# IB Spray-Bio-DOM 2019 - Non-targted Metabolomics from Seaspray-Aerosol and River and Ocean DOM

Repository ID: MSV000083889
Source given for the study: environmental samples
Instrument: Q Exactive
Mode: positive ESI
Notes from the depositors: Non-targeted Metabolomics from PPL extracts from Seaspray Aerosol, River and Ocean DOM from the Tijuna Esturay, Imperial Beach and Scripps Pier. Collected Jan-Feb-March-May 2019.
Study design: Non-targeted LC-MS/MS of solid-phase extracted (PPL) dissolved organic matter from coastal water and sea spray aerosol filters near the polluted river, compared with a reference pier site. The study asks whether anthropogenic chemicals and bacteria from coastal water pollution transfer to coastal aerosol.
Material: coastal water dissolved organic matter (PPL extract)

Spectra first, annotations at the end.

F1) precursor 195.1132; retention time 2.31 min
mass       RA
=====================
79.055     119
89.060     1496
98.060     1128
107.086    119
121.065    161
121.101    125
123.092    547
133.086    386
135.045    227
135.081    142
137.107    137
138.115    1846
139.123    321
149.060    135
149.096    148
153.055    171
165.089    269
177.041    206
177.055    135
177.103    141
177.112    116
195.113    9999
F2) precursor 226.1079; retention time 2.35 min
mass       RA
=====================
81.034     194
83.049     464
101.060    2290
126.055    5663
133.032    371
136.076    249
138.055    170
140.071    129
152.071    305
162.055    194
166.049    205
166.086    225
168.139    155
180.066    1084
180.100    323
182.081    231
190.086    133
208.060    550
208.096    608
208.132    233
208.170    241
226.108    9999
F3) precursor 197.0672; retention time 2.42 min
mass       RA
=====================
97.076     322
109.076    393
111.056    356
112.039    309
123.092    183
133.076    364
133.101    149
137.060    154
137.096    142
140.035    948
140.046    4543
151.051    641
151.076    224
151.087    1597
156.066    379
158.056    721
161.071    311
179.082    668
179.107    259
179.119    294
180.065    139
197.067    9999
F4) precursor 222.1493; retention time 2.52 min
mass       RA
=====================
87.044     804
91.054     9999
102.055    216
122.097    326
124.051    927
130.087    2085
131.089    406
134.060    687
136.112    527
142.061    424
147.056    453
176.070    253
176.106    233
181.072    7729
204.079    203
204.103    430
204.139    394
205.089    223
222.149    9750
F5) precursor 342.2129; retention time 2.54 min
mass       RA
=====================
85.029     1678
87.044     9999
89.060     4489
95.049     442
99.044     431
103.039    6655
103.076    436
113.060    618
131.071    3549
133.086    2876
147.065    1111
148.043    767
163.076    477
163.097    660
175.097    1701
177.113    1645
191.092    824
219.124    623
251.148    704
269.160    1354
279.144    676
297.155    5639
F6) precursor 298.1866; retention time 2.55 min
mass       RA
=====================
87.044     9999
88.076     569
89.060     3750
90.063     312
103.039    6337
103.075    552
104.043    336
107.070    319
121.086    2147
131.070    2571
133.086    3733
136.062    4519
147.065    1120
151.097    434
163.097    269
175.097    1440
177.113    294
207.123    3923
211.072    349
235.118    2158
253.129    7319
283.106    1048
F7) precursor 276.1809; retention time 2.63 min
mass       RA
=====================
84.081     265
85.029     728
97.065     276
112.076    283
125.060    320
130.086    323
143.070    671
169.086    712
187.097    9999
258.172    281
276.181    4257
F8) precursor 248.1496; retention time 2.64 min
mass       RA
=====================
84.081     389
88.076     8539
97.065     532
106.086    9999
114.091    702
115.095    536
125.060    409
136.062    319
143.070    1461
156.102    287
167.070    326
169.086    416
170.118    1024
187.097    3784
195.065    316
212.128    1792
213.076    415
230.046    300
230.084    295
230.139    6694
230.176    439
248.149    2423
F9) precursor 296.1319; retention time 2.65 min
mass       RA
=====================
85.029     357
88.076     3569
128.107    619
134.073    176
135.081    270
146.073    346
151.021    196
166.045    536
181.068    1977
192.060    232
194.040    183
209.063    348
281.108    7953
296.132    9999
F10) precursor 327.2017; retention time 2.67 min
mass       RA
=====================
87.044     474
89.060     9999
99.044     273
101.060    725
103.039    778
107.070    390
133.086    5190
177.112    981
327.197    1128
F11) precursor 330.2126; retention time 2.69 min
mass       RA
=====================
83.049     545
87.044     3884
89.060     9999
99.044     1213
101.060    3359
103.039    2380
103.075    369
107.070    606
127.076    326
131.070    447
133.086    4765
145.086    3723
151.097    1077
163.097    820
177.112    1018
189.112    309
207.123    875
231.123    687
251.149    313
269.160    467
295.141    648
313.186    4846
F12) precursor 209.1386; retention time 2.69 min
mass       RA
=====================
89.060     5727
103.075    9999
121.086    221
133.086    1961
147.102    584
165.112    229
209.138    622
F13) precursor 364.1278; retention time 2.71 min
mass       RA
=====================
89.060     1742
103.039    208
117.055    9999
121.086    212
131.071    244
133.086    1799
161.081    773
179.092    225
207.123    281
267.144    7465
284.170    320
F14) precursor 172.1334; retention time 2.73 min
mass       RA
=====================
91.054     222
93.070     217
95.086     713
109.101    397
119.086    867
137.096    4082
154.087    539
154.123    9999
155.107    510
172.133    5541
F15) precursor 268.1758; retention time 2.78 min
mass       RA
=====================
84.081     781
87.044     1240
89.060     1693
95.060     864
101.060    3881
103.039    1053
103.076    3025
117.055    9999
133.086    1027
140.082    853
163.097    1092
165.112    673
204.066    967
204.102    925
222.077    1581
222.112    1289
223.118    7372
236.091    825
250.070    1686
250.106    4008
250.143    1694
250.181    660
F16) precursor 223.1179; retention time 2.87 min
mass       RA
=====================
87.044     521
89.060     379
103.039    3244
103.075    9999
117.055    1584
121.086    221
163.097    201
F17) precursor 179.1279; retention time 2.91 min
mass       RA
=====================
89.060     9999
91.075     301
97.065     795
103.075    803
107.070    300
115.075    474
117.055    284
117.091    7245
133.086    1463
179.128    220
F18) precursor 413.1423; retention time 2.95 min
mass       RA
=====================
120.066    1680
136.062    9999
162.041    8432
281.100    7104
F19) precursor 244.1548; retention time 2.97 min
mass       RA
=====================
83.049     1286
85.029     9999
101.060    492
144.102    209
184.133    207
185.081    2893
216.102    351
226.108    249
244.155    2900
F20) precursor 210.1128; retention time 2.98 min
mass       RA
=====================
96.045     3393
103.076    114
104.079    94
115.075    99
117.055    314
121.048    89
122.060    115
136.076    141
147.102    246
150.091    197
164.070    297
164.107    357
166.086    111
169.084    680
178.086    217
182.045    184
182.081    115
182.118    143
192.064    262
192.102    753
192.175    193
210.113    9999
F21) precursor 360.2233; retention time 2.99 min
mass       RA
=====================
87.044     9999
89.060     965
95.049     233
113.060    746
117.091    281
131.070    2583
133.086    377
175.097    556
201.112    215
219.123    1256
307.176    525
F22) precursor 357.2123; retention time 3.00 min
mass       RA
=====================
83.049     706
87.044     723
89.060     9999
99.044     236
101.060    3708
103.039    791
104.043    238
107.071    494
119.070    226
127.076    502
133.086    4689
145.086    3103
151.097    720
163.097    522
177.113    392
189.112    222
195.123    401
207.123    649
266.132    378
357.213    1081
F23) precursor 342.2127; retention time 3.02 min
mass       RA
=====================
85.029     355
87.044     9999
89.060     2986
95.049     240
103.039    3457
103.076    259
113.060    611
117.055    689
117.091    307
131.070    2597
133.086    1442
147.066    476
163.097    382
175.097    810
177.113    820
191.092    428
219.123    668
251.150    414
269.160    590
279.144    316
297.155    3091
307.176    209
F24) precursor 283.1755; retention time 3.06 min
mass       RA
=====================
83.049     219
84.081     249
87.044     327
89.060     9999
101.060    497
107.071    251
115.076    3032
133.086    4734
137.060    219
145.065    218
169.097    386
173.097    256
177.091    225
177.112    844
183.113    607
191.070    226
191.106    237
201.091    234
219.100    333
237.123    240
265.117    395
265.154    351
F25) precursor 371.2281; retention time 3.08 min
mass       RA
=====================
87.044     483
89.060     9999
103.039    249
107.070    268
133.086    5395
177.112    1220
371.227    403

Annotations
F1 (195.1132): Composition C10H15N2O2+; not identified further. (p = 0.99).
Assigned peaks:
- 79.055 C6H7+
- 98.060 C5H8NO+ loss of C5H7NO
- 107.086 C8H11+ loss of C2H4N2O2
- 121.065 C8H9O+ loss of C2H6N2O
- 121.101 C9H13+ loss of CH2N2O2
- 123.092 C7H11N2+ loss of C3H4O2
- 135.045 C8H7O2+ loss of C2H8N2
- 135.081 C9H11O+ loss of CH4N2O
- 137.107 C8H13N2+ loss of C2H2O2
- 139.123 C8H15N2+ loss of C2O2
- 149.060 C9H9O2+ loss of CH6N2
- 177.103 C10H13N2O+ loss of H2O
- 195.113 precursor
F2 (226.1079): Likely formula C11H15NO4 ([M+H]+, ion C11H16NO4+). (p = 0.91).
Assigned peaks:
- 83.049 C5H7O+
- 101.060 C5H9O2+
- 126.055 C6H8NO2+
- 136.076 C8H10NO+ loss of C3H6O3
- 152.071 C8H10NO2+ loss of C3H6O2
- 180.066 C9H10NO3+ loss of C2H6O
- 182.081 C9H12NO3+ loss of C2H4O
- 226.108 precursor
Structure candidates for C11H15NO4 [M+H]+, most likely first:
- 5-(3-hydroxy-2-methyl-4-oxo-1-pyridinyl)pentanoic acid, Cc1c(O)c(=O)ccn1CCCCC(=O)O, p=0.04
- Cc1cc(O)cc(=O)n1CCCCC(=O)O (in silico), p=0.04
- 4-(3,4-dimethyl-2,5-dioxopyrrol-1-yl)pentanoic acid, CC1=C(C)C(=O)N(C(C)CCC(=O)O)C1=O, p=0.03
- something else, p=0.89
F3 (197.0672): Likely formula C7H8N4O3 ([M+H]+, ion C7H9N4O3+).
Assigned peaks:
- 97.076 C5H9N2+ loss of C2N2O3
- 109.076 C6H9N2+ loss of CN2O3
- 111.056 C5H7N2O+ loss of C2H2N2O2
- 112.039 C5H6NO2+ loss of C2H3N3O
- 140.035 C6H6NO3+ loss of CH3N3
- 140.046 C5H6N3O2+ loss of C2H3NO
- 158.056 C5H8N3O3+ loss of C2HN
- 197.067 precursor
Structure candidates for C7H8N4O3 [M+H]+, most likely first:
- 1,7-dimethyluric acid, Cn1c(=O)[nH]c2[nH]c(=O)n(C)c2c1=O, p=0.16
- something else, p=0.84
F4 (222.1493): Composition C13H20NO2+; not identified further. (p = 1.00).
Assigned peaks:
- 87.044 C4H7O2+
- 91.054 C7H7+
- 130.087 C6H12NO2+ loss of C7H8
- 134.060 C8H8NO+ loss of C5H12O
- 136.112 C9H14N+ loss of C4H6O2
- 222.149 precursor
F5 (342.2129): Likely formula C14H28O8 ([M+NH4]+, ion C14H32NO8+). (p = 0.91).
Assigned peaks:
- 85.029 C4H5O2+
- 87.044 C4H7O2+
- 89.060 C4H9O2+
- 95.049 C6H7O+
- 99.044 C5H7O2+
- 103.039 C4H7O3+
- 103.076 C5H11O2+
- 113.060 C6H9O2+
- 131.071 C6H11O3+
- 147.065 C6H11O4+
- 163.076 C10H11O2+
- 163.097 C7H15O4+
- 175.097 C8H15O4+
- 177.113 C8H17O4+
- 251.148 C11H23O6+ loss of C3H9NO2
- 269.160 C11H25O7+ loss of C3H7NO
- 279.144 C12H23O7+ loss of C2H9NO
- 297.155 C12H25O8+ loss of C2H7N
Structure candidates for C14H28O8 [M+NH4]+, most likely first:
- CCOC(=O)COCCOCCOCCOCCOCCO, p=0.13
- formylmethyl hexaethylene glycol, O=CCOCCOCCOCCOCCOCCOCCO, p=0.09
- something else, p=0.78
F6 (298.1866): Likely formula C12H24O7 ([M+NH4]+, ion C12H28NO7+). Likely class: Carboxylic acids and derivatives.
Assigned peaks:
- 87.044 C4H7O2+
- 89.060 C4H9O2+
- 103.039 C4H7O3+
- 103.075 C5H11O2+
- 121.086 C5H13O3+
- 131.070 C6H11O3+
- 147.065 C6H11O4+
- 151.097 C6H15O4+
- 207.123 C9H19O5+ loss of C3H9NO2
- 235.118 C10H19O6+ loss of C2H9NO
- 253.129 C10H21O7+ loss of C2H7N
Structure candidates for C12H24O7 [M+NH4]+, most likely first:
- CCOC(=O)COCCOCCOCCOCCO, p=0.48
- something else, p=0.52
F7 (276.1809): C13H26NO5+ fits the precursor and fragments; [M+H]+ of C13H25NO5. Structure not assigned.
Assigned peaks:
- 85.029 C4H5O2+
- 143.070 C7H11O3+
- 187.097 C9H15O4+ loss of C4H11NO
- 276.181 precursor
F8 (248.1496): Likely formula C11H21NO5 ([M+H]+, ion C11H22NO5+). (p = 0.99).
Assigned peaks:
- 88.076 C4H10NO+
- 97.065 C6H9O+
- 106.086 C4H12NO2+
- 114.091 C6H12NO+
- 125.060 C7H9O2+
- 143.070 C7H11O3+
- 169.086 C9H13O3+ loss of C2H9NO2
- 170.118 C9H16NO2+ loss of C2H6O3
- 187.097 C9H15O4+ loss of C2H7NO
- 212.128 C11H18NO3+ loss of 2 H2O
- 230.139 C11H20NO4+ loss of H2O
- 248.149 precursor
Structure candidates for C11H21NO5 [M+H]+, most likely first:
- 7-[bis(2-hydroxyethyl)amino]-7-oxoheptanoic acid, O=C(O)CCCCCC(=O)N(CCO)CCO, p=0.30
- O=C(O)CCCCCC(=O)OCCNCCO (in silico), p=0.09
- something else, p=0.61
F9 (296.1319): Likely formula C15H21NO3S ([M+H]+, ion C15H22NO3S+). (p = 0.99).
Assigned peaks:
- 85.029 C4H5O2+
- 88.076 C4H10NO+
- 128.107 C7H14NO+
- 181.068 C10H13OS+
- 209.063 C11H13O2S+ loss of C4H9NO
- 281.108 C14H19NO3S+•
- 296.132 precursor
Structure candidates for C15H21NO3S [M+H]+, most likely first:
- CS(=O)c1ccc(C(=O)C(C)(C)N2CCOCC2)cc1 (in silico), p=0.22
- something else, p=0.78
F10 (327.2017): Composition C14H31O8+; not identified further.
Assigned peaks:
- 87.044 C4H7O2+
- 89.060 C4H9O2+
- 101.060 C5H9O2+
- 103.039 C4H7O3+
- 177.112 C8H17O4+
F11 (330.2126): Likely formula C13H28O8 ([M+NH4]+, ion C13H32NO8+). Likely class: Glycerolipids.
Assigned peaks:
- 83.049 C5H7O+
- 87.044 C4H7O2+
- 89.060 C4H9O2+
- 99.044 C5H7O2+
- 101.060 C5H9O2+
- 103.039 C4H7O3+
- 107.070 C4H11O3+
- 131.070 C6H11O3+
- 145.086 C7H13O3+
- 151.097 C6H15O4+
- 163.097 C7H15O4+
- 177.112 C8H17O4+
- 231.123 C11H19O5+ loss of C2H13NO3
- 269.160 C11H25O7+ loss of C2H7NO
- 313.186 C13H29O8+ loss of NH3
Structure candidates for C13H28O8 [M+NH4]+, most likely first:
- OCCOCCOCCOCC(O)COCCOCCO (in silico), p=0.07
- OCCOCCOCCOCCOCC(O)COCCO (in silico), p=0.04
- pentaerythritol ethoxylate (3/4 EO/OH), OCCOCC(COCCO)(COCCO)COCCO, p=0.03
- something else, p=0.86
F12 (209.1386): Composition C9H21O5+; not identified further. (p = 1.00).
Assigned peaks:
- 89.060 C4H9O2+
- 103.075 C5H11O2+
- 147.102 C7H15O3+ loss of C2H6O2
- 209.138 precursor
F13 (364.1278): Likely formula C11H22O10S ([M+NH4]+, ion C11H26NO10S+). (p = 0.99).
Assigned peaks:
- 89.060 C4H9O2+
- 117.055 C5H9O3+
- 161.081 C7H13O4+
- 267.144 C11H23O7+ loss of H3NO3S
Structure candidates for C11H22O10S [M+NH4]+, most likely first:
- COC(=O)COCCOCCOCCOCCOS(=O)(=O)O (in silico), p=0.22
- something else, p=0.78
F14 (172.1334): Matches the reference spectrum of gabapentin. Formula C9H17NO2, ion [M+H]+, structure NCC1(CC(=O)O)CCCCC1.
Assigned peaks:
- 91.054 C7H7+ loss of C2H11NO2
- 93.070 C7H9+ loss of C2H9NO2
- 95.086 C7H11+ loss of C2H7NO2
- 109.101 C8H13+ loss of CH5NO2
- 119.086 C9H11+ loss of 2 H2O + NH3
- 137.096 C9H13O+ loss of H2O + NH3
- 154.123 C9H16NO+ loss of H2O
- 155.107 C9H15O2+ loss of NH3
- 172.133 precursor
F15 (268.1758): Likely formula C11H22O6 ([M+NH4]+, ion C11H26NO6+). (p = 0.92).
Assigned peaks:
- 87.044 C4H7O2+
- 89.060 C4H9O2+
- 101.060 C5H9O2+
- 103.039 C4H7O3+
- 103.076 C5H11O2+
- 117.055 C5H9O3+
- 163.097 C7H15O4+
- 165.112 C7H17O4+
- 223.118 C9H19O6+ loss of C2H7N
Structure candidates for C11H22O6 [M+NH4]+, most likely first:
- methyl 2-[2-[2-(2-ethoxyethoxy)ethoxy]ethoxy]acetate, CCOCCOCCOCCOCC(=O)OC, p=0.11
- something else, p=0.89
F16 (223.1179): Likely formula C9H18O6 ([M+H]+, ion C9H19O6+). (p = 0.99).
Assigned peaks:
- 87.044 C4H7O2+
- 103.039 C4H7O3+
- 103.075 C5H11O2+
- 117.055 C5H9O3+
F17 (179.1279): Composition C8H19O4+; not identified further. Likely class: Organooxygen compounds.
Assigned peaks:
- 89.060 C4H9O2+ loss of C4H10O2
- 97.065 C6H9O+ loss of C2H10O3
- 103.075 C5H11O2+ loss of C3H8O2
- 115.075 C6H11O2+ loss of C2H8O2
- 117.091 C6H13O2+ loss of C2H6O2
- 179.128 precursor
F18 (413.1423): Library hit: N6-Threonylcarbamoyladenosine; C15H20N6O8; [M+H]+; OC(=O)C(NC(=O)Nc1ncnc2c1ncn2C1OC(CO)C(O)C1O)C(C)O.
Assigned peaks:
- 120.066 C4H10NO3+
- 136.062 C5H6N5+ protonated adenine
- 162.041 C6H4N5O+
- 281.100 C10H13N6O4+
F19 (244.1548): [M]+ of CAR 5:1, C12H22NO4; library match, given at the level the spectrum supports.
Assigned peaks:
- 83.049 C5H7O+
- 85.029 C4H5O2+
- 101.060 C5H9O2+
- 144.102 C7H14NO2+
- 185.081 C9H13O4+ loss of C3H9N
- 244.155 precursor
F20 (210.1128): Composition C11H16NO3+; not identified further. (p = 1.00).
Assigned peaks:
- 96.045 C5H6NO+
- 117.055 C5H9O3+ loss of C6H7N
- 136.076 C8H10NO+ loss of C3H6O2
- 150.091 C9H12NO+ loss of C2H4O2
- 164.070 C9H10NO2+ loss of C2H6O
- 164.107 C10H14NO+ loss of CH2O2
- 178.086 C10H12NO2+ loss of CH4O
- 182.118 C10H16NO2+ loss of CO
- 192.102 C11H14NO2+ loss of H2O
- 210.113 precursor
F21 (360.2233): Composition C14H34NO9+; not identified further. Another ion of the same compound would help confirm this.
Assigned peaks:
- 87.044 C4H7O2+
- 89.060 C4H9O2+
- 113.060 C6H9O2+
- 131.070 C6H11O3+
- 175.097 C8H15O4+
- 307.176 C14H27O7+ loss of 2 H2O + NH3
F22 (357.2123): Likely formula C15H32O9 ([M+H]+, ion C15H33O9+).
Assigned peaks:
- 83.049 C5H7O+
- 87.044 C4H7O2+
- 89.060 C4H9O2+
- 101.060 C5H9O2+
- 103.039 C4H7O3+
- 107.071 C4H11O3+
- 127.076 C7H11O2+
- 145.086 C7H13O3+
- 151.097 C6H15O4+
- 163.097 C7H15O4+
- 195.123 C8H19O5+
- 207.123 C9H19O5+
- 357.213 precursor
Structure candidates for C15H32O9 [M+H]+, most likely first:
- 1,3-bis[2-[2-(2-hydroxyethoxy)ethoxy]ethoxy]propan-2-ol, OCCOCCOCCOCC(O)COCCOCCOCCO, p=0.10
- OCCOCCOCCOCCOCC(O)COCCOCCO (in silico), p=0.07
- something else, p=0.83
F23 (342.2127): Likely formula C14H28O8 ([M+NH4]+, ion C14H32NO8+).
Assigned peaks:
- 87.044 C4H7O2+
- 89.060 C4H9O2+
- 103.039 C4H7O3+
- 113.060 C6H9O2+
- 117.055 C5H9O3+
- 131.070 C6H11O3+
- 147.066 C6H11O4+
- 175.097 C8H15O4+
- 177.113 C8H17O4+
- 251.150 C11H23O6+ loss of C3H9NO2
- 269.160 C11H25O7+ loss of C3H7NO
- 297.155 C12H25O8+ loss of C2H7N
Structure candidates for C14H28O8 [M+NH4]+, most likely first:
- CCOC(=O)COCCOCCOCCOCCOCCO, p=0.13
- formylmethyl hexaethylene glycol, O=CCOCCOCCOCCOCCOCCOCCO, p=0.09
- something else, p=0.78
F24 (283.1755): C12H26O7, [M+H]+: Hexaethylene glycol or an isomer (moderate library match). OCCOCCOCCOCCOCCOCCO.
Assigned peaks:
- 87.044 C4H7O2+
- 89.060 C4H9O2+
- 177.112 C8H17O4+
F25 (371.2281): Composition C16H35O9+; not identified further. (p = 0.99).
Assigned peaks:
- 87.044 C4H7O2+
- 89.060 C4H9O2+
- 177.112 C8H17O4+
- 371.227 precursor
